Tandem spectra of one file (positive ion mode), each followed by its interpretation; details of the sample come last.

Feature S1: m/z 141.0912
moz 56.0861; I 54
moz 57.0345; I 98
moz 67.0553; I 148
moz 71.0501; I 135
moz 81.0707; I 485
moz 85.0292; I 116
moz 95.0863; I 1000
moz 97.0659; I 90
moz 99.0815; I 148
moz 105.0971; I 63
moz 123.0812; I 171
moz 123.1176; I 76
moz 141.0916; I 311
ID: Likely formula C8H12O2 ([M+H]+, ion C8H13O2+). It comes off at 1077 s.
Peaks:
  57.0345 = C3H5O+ (loss of C5H8O)
  67.0553 = C5H7+ (loss of C3H6O2)
  71.0501 = C4H7O+ (loss of C4H6O)
  81.0707 = C6H9+ (loss of C2H4O2)
  85.0292 = C4H5O2+ (loss of C4H8)
  95.0863 = C7H11+ (loss of CH2O2)
  97.0659 = C6H9O+ (loss of C2H4O)
  99.0815 = C6H11O+ (loss of C2H2O)
  123.0812 = C8H11O+ (loss of H2O)
  141.0916 = C8H13O2+ (precursor)

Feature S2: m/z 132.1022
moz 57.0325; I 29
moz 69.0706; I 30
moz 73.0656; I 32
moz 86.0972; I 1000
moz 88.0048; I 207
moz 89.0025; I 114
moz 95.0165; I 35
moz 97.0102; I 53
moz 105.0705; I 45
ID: Likely formula C6H13NO2 ([M+H]+, ion C6H14NO2+). Likely class: Carboxylic acids and derivatives. It comes off at 1078 s.
Chance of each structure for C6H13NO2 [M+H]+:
  Leucine, CC(C)CC(N)C(=O)O: 13%
  Isoleucine, CCC(C)C(N)C(=O)O: 6%
  Norleucine, CCCCC(N)C(=O)O: 4%
  not listed: 77%
Peaks:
  86.0972 = C5H12N+ (loss of CH2O2)

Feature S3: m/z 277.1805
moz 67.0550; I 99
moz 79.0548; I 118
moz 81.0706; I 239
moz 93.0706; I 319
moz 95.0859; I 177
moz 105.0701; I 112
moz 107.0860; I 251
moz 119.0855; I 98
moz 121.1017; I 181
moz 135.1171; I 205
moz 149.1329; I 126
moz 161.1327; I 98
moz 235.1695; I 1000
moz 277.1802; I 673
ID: Ion formula C17H25O3+; adduct and structure open. It comes off at 1078 s.
Peaks:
  67.0550 = C5H7+
  79.0548 = C6H7+ (loss of C11H18O3)
  81.0706 = C6H9+ (loss of C11H16O3)
  93.0706 = C7H9+ (loss of C10H16O3)
  95.0859 = C7H11+ (loss of C10H14O3)
  105.0701 = C8H9+ (loss of C9H16O3)
  107.0860 = C8H11+ (loss of C9H14O3)
  119.0855 = C9H11+ (loss of C8H14O3)
  121.1017 = C9H13+ (loss of C8H12O3)
  135.1171 = C10H15+ (loss of C7H10O3)
  149.1329 = C11H17+ (loss of C6H8O3)
  161.1327 = C12H17+ (loss of C5H8O3)
  235.1695 = C15H23O2+ (loss of C2H2O)
  277.1802 = C17H25O3+ (precursor)

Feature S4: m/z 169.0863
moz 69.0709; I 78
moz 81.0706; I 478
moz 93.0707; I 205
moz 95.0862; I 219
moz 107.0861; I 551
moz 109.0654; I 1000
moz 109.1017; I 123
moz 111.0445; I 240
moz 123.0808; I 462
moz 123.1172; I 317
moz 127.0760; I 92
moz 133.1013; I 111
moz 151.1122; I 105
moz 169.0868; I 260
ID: Ion formula C9H13O3+; adduct and structure open. It comes off at 1079 s.
Peaks:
  69.0709 = C5H9+ (loss of C4H4O3)
  81.0706 = C6H9+ (loss of C3H4O3)
  93.0707 = C7H9+ (loss of C2H4O3)
  95.0862 = C7H11+ (loss of C2H2O3)
  107.0861 = C8H11+ (loss of CH2O3)
  109.0654 = C7H9O+ (loss of C2H4O2)
  111.0445 = C6H7O2+ (loss of C3H6O)
  123.0808 = C8H11O+ (loss of CH2O2)
  127.0760 = C7H11O2+ (loss of C2H2O)
  169.0868 = C9H13O3+ (precursor)

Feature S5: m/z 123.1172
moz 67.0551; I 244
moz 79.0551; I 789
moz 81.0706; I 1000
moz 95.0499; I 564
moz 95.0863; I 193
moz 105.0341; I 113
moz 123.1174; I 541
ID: Ion formula C9H15+; adduct and structure open. It comes off at 1079 s.
Peaks:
  67.0551 = C5H7+ (loss of C4H8)
  79.0551 = C6H7+ (loss of C3H8)
  81.0706 = C6H9+ (loss of C3H6)
  95.0863 = C7H11+ (loss of C2H4)
  123.1174 = C9H15+ (precursor)

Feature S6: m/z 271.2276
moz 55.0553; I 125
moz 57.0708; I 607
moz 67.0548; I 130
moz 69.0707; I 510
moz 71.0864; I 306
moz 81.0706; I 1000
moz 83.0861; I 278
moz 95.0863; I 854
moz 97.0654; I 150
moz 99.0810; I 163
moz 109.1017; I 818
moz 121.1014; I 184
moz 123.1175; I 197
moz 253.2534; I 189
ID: Ion formula C16H31O3+; adduct and structure open. It comes off at 1081 s.
Peaks:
  55.0553 = C4H7+
  57.0708 = C4H9+
  67.0548 = C5H7+
  69.0707 = C5H9+
  71.0864 = C5H11+
  81.0706 = C6H9+ (loss of C10H22O3)
  83.0861 = C6H11+ (loss of C10H20O3)
  95.0863 = C7H11+ (loss of C9H20O3)
  97.0654 = C6H9O+ (loss of C10H22O2)
  99.0810 = C6H11O+ (loss of C10H20O2)
  109.1017 = C8H13+ (loss of C8H18O3)
  121.1014 = C9H13+ (loss of C7H18O3)
  123.1175 = C9H15+ (loss of C7H16O3)

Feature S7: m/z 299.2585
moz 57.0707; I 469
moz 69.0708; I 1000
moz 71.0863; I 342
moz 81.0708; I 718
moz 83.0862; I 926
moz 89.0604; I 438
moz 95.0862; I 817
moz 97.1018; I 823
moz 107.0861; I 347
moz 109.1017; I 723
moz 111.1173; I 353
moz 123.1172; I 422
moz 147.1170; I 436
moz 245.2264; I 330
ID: Ion formula C18H35O3+; adduct and structure open. It comes off at 1082 s.
Peaks:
  57.0707 = C4H9+
  69.0708 = C5H9+
  71.0863 = C5H11+
  81.0708 = C6H9+
  83.0862 = C6H11+
  95.0862 = C7H11+
  97.1018 = C7H13+
  107.0861 = C8H11+ (loss of C10H24O3)
  109.1017 = C8H13+ (loss of C10H22O3)
  111.1173 = C8H15+ (loss of C10H20O3)
  123.1172 = C9H15+ (loss of C9H20O3)
  147.1170 = C11H15+ (loss of C7H20O3)
  245.2264 = C18H29+ (loss of 3 H2O)

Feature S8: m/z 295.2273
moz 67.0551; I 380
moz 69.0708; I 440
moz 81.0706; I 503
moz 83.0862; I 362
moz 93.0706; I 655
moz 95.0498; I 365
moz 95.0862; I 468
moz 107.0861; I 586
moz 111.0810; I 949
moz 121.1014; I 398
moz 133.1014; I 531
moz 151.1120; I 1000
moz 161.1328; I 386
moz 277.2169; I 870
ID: Ion formula C18H31O3+; adduct and structure open. Likely class: Fatty Acyls. It comes off at 1083 s.
Peaks:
  67.0551 = C5H7+
  69.0708 = C5H9+
  81.0706 = C6H9+
  83.0862 = C6H11+
  93.0706 = C7H9+
  95.0498 = C6H7O+
  95.0862 = C7H11+
  107.0861 = C8H11+ (loss of C10H20O3)
  111.0810 = C7H11O+ (loss of C11H20O2)
  121.1014 = C9H13+ (loss of C9H18O3)
  133.1014 = C10H13+ (loss of C8H18O3)
  151.1120 = C10H15O+ (loss of C8H16O2)
  161.1328 = C12H17+ (loss of C6H14O3)
  277.2169 = C18H29O2+ (loss of H2O)

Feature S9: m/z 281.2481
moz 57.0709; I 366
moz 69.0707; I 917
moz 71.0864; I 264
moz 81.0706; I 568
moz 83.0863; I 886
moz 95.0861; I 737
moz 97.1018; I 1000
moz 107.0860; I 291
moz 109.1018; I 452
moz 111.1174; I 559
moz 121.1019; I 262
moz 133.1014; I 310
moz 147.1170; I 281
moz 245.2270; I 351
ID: Ion formula C18H33O2+; adduct and structure open. Likely class: Fatty Acyls. It comes off at 1083 s.
Peaks:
  57.0709 = C4H9+
  69.0707 = C5H9+
  71.0864 = C5H11+
  81.0706 = C6H9+
  83.0863 = C6H11+ (loss of C12H22O2)
  95.0861 = C7H11+ (loss of C11H22O2)
  97.1018 = C7H13+ (loss of C11H20O2)
  107.0860 = C8H11+ (loss of C10H22O2)
  109.1018 = C8H13+ (loss of C10H20O2)
  111.1174 = C8H15+ (loss of C10H18O2)
  121.1019 = C9H13+ (loss of C9H20O2)
  133.1014 = C10H13+ (loss of C8H20O2)
  147.1170 = C11H15+ (loss of C7H18O2)
  245.2270 = C18H29+ (loss of 2 H2O)

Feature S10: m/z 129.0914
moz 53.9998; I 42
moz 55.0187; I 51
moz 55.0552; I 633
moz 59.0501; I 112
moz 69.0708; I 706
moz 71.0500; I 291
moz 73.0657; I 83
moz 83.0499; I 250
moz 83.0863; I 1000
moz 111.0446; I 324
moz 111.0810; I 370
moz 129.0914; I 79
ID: Likely formula C7H12O2 ([M+H]+, ion C7H13O2+). It comes off at 1084 s.
Peaks:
  55.0187 = C3H3O+ (loss of C4H10O)
  55.0552 = C4H7+ (loss of C3H6O2)
  59.0501 = C3H7O+ (loss of C4H6O)
  69.0708 = C5H9+ (loss of C2H4O2)
  71.0500 = C4H7O+ (loss of C3H6O)
  73.0657 = C4H9O+ (loss of C3H4O)
  83.0499 = C5H7O+ (loss of C2H6O)
  83.0863 = C6H11+ (loss of CH2O2)
  111.0810 = C7H11O+ (loss of H2O)
  129.0914 = C7H13O2+ (precursor)

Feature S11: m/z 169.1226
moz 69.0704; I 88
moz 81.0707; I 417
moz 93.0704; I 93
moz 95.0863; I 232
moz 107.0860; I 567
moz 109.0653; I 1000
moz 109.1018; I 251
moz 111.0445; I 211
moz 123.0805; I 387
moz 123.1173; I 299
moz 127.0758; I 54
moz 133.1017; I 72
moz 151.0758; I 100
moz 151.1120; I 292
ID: Ion formula C10H17O2+; adduct and structure open. It comes off at 1085 s.
Peaks:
  69.0704 = C5H9+ (loss of C5H8O2)
  81.0707 = C6H9+ (loss of C4H8O2)
  93.0704 = C7H9+ (loss of C3H8O2)
  95.0863 = C7H11+ (loss of C3H6O2)
  107.0860 = C8H11+ (loss of C2H6O2)
  109.0653 = C7H9O+ (loss of C3H8O)
  109.1018 = C8H13+ (loss of C2H4O2)
  111.0445 = C6H7O2+ (loss of C4H10)
  123.0805 = C8H11O+ (loss of C2H6O)
  123.1173 = C9H15+ (loss of CH2O2)
  127.0758 = C7H11O2+ (loss of C3H6)
  133.1017 = C10H13+ (loss of 2 H2O)
  151.1120 = C10H15O+ (loss of H2O)

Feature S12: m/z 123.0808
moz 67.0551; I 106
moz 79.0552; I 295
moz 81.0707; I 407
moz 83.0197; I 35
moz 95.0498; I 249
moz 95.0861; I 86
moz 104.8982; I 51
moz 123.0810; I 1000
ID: Likely formula C8H10O ([M+H]+, ion C8H11O+). It comes off at 1087 s.
Chance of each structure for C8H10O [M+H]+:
  4-Ethylphenol, CCc1ccc(O)cc1: 7%
  1-Phenylethanol, CC(O)c1ccccc1: 7%
  2-Ethylphenol, CCc1ccccc1O: 4%
  2-Methylbenzyl alcohol, Cc1ccccc1CO: 3%
  not listed: 79%
Peaks:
  67.0551 = C5H7+ (loss of C3H4O)
  79.0552 = C6H7+ (loss of C2H4O)
  81.0707 = C6H9+ (loss of C2H2O)
  95.0498 = C6H7O+ (loss of C2H4)
  95.0861 = C7H11+ (loss of CO)
  123.0810 = C8H11O+ (precursor)

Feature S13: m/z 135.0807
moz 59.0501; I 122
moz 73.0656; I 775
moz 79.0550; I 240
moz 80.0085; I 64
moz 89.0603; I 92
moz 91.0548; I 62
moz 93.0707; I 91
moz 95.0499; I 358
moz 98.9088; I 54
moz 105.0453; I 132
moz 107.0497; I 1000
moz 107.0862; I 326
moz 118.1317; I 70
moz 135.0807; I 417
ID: Ion formula C9H11O+; adduct and structure open. It comes off at 1087 s.
Peaks:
  59.0501 = C3H7O+ (loss of C6H4)
  79.0550 = C6H7+ (loss of C3H4O)
  91.0548 = C7H7+ (loss of C2H4O)
  93.0707 = C7H9+ (loss of C2H2O)
  95.0499 = C6H7O+ (loss of C3H4)
  107.0497 = C7H7O+ (loss of C2H4)
  107.0862 = C8H11+ (loss of CO)
  135.0807 = C9H11O+ (precursor)

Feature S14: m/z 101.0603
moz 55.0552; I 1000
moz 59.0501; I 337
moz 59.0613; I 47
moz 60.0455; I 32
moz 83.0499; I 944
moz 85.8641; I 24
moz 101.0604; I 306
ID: Ion formula C5H9O2+; adduct and structure open. It comes off at 1087 s.
Peaks:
  55.0552 = C4H7+ (loss of CH2O2)
  59.0501 = C3H7O+ (loss of C2H2O)
  83.0499 = C5H7O+ (loss of H2O)
  101.0604 = C5H9O2+ (precursor)

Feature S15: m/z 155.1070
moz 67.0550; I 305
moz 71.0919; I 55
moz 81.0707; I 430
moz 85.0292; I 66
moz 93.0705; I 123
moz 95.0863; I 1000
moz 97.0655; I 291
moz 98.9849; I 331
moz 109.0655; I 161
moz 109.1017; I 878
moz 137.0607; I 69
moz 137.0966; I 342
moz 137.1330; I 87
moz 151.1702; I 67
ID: Likely formula C9H14O2 ([M+H]+, ion C9H15O2+). It comes off at 1088 s.
Chance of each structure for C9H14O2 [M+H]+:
  Octahydrocoumarin, trans-(-)-, O=C1CCC2CCCCC2O1: 13%
  Boschnialactone, CC1CCC2CC(=O)OCC12: 5%
  not listed: 82%
Peaks:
  67.0550 = C5H7+ (loss of C4H8O2)
  81.0707 = C6H9+ (loss of C3H6O2)
  85.0292 = C4H5O2+ (loss of C5H10)
  93.0705 = C7H9+ (loss of C2H6O2)
  95.0863 = C7H11+ (loss of C2H4O2)
  97.0655 = C6H9O+ (loss of C3H6O)
  109.0655 = C7H9O+ (loss of C2H6O)
  109.1017 = C8H13+ (loss of CH2O2)
  137.0966 = C9H13O+ (loss of H2O)

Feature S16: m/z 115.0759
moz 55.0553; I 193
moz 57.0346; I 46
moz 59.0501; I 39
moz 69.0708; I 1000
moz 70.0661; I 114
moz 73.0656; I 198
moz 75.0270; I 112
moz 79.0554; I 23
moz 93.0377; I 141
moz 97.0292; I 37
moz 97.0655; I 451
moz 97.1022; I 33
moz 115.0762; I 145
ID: Formula only (level 4): C6H10O2, [M+H]+. It comes off at 1088 s.
Peaks:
  55.0553 = C4H7+ (loss of C2H4O2)
  57.0346 = C3H5O+ (loss of C3H6O)
  69.0708 = C5H9+ (loss of CH2O2)
  73.0656 = C4H9O+ (loss of C2H2O)
  97.0655 = C6H9O+ (loss of H2O)
  115.0762 = C6H11O2+ (precursor)

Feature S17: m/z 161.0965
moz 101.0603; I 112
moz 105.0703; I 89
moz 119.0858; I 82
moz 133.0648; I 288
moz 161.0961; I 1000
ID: Ion formula C11H13O+; adduct and structure open. It comes off at 1089 s.
Peaks:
  105.0703 = C8H9+ (loss of C3H4O)
  119.0858 = C9H11+ (loss of C2H2O)
  133.0648 = C9H9O+ (loss of C2H4)
  161.0961 = C11H13O+ (precursor)

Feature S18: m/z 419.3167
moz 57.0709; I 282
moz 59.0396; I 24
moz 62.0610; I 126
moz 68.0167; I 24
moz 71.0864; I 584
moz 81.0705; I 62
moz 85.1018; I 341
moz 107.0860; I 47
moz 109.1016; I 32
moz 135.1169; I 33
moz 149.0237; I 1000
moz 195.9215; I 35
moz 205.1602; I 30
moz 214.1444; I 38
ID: Formula only (level 4): ion C26H43O4+; adduct uncertain. It comes off at 1089 s.
Peaks:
  57.0709 = C4H9+
  71.0864 = C5H11+
  81.0705 = C6H9+
  85.1018 = C6H13+
  107.0860 = C8H11+
  149.0237 = C8H5O3+

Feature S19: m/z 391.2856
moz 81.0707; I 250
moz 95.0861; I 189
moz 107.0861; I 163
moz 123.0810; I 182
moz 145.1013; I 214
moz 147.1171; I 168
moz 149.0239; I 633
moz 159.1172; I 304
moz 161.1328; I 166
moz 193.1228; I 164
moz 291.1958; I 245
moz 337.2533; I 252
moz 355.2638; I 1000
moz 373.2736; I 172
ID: Ion formula C24H39O4+; adduct and structure open. Likely class: Steroids and steroid derivatives. It comes off at 1090 s.
Peaks:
  81.0707 = C6H9+
  95.0861 = C7H11+
  107.0861 = C8H11+
  123.0810 = C8H11O+
  145.1013 = C11H13+
  147.1171 = C11H15+
  149.0239 = C8H5O3+
  159.1172 = C12H15+
  161.1328 = C12H17+
  193.1228 = C12H17O2+ (loss of C12H22O2)
  291.1958 = C18H27O3+ (loss of C6H12O)
  337.2533 = C24H33O+ (loss of 3 H2O)
  355.2638 = C24H35O2+ (loss of 2 H2O)
  373.2736 = C24H37O3+ (loss of H2O)

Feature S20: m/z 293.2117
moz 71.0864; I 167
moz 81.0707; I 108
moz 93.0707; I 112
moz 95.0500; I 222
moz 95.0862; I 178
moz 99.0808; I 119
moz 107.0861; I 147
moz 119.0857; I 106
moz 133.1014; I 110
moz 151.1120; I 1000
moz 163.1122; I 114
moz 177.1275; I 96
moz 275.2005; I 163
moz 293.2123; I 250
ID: Ion formula C18H29O3+; adduct and structure open. It comes off at 1091 s.
Peaks:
  71.0864 = C5H11+
  81.0707 = C6H9+
  93.0707 = C7H9+
  95.0500 = C6H7O+ (loss of C12H22O2)
  95.0862 = C7H11+ (loss of C11H18O3)
  99.0808 = C6H11O+ (loss of C12H18O2)
  107.0861 = C8H11+ (loss of C10H18O3)
  119.0857 = C9H11+ (loss of C9H18O3)
  133.1014 = C10H13+ (loss of C8H16O3)
  151.1120 = C10H15O+ (loss of C8H14O2)
  163.1122 = C11H15O+ (loss of C7H14O2)
  177.1275 = C12H17O+ (loss of C6H12O2)
  275.2005 = C18H27O2+ (loss of H2O)
  293.2123 = C18H29O3+ (precursor)

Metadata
Species: Mus musculus
Acquired on: Q-Exactive
Preparation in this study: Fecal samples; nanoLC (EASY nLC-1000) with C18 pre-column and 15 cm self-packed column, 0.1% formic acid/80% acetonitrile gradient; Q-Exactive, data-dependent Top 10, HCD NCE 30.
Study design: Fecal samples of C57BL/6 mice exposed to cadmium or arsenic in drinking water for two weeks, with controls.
Run details: method: nanoLC Q-Exactive positive DDA; time: 2 weeks exposure; strain: C57BL/6; medium: drinking water; material: feces
Title: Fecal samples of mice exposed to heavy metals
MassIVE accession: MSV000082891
